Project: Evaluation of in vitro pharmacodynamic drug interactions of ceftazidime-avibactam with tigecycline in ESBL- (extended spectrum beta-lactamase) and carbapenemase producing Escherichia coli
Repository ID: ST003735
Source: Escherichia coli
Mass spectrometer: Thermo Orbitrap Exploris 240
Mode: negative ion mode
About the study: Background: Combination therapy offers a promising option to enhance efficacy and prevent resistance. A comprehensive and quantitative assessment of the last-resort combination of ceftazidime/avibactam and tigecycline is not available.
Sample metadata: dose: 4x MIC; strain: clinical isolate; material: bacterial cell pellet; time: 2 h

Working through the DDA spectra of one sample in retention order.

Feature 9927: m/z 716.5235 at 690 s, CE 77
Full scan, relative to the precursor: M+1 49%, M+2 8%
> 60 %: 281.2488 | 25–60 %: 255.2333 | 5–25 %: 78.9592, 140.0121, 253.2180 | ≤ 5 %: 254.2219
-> Main product ions: 281.2488 C18H33O2-, 255.2333 C16H31O2-, 140.0121 C2H7NO4P-, 78.9592 O3P-. phosphatidylethanolamine; PE 16:0_18:1; C39H76NO8P; [M-H]-.

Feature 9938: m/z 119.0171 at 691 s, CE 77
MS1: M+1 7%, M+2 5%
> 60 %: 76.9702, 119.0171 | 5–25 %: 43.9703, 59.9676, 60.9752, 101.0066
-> Main product ions: 101.0066 C4H5OS-, 76.9702 CHO2S-, 60.9752 CHOS-. Ion formula probably C4H7O2S-. (p = 0.51)

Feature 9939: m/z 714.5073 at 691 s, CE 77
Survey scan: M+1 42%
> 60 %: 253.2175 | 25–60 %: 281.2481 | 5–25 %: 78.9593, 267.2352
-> Assigned ions: 281.2481 C18H33O2-, 253.2175 C16H29O2-, 78.9593 O3P-. [M-H]- of PE 16:1_18:1, C39H74NO8P (rule-based lipid annotation).

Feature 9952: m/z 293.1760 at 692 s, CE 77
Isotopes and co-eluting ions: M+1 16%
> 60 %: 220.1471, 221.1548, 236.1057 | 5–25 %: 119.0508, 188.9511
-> Main product ions: 221.1548 C14H21O2-, 119.0508 C8H7O-. Precursor ion composition C17H25O4-; no structure assigned.

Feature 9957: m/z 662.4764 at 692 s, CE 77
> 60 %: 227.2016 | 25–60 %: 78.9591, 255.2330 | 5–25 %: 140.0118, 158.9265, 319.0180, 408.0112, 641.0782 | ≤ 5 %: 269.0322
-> Main product ions: 255.2330 C16H31O2-, 227.2016 C14H27O2-, 140.0118 C2H7NO4P-, 78.9591 O3P-. Lipid PE 30:0 (C35H70NO8P, [M-H]-); chains and positions are not fixed. (p = 0.92)

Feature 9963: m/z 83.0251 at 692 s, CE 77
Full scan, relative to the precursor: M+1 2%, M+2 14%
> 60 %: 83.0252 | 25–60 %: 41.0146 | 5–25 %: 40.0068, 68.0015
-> Ion C3H3N2O-, likely [M-H]- of C3H4N2O; structure open. (p = 0.99).
Candidates for C3H4N2O [M-H]-, with the chance of each: N-cyanoacetamide, CC(=O)NC#N: 0.43; other: 0.57

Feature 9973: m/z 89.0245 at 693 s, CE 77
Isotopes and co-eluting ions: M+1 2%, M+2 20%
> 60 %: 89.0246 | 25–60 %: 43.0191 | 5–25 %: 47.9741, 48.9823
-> The ion is C3H5O3-. (p = 1.00)

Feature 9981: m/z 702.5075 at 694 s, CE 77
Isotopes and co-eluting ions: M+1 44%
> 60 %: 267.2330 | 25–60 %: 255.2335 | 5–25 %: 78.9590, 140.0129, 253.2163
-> Fragment formulas: 267.2330 C17H31O2-, 255.2335 C16H31O2-, 253.2163 C16H29O2-, 78.9590 O3P-. PE 16:0_17:1, C38H74NO8P, [M-H]-; phosphatidylethanolamine by its class-specific fragments. Chain lengths come from the fragments; sn-positions and double-bond positions are open.
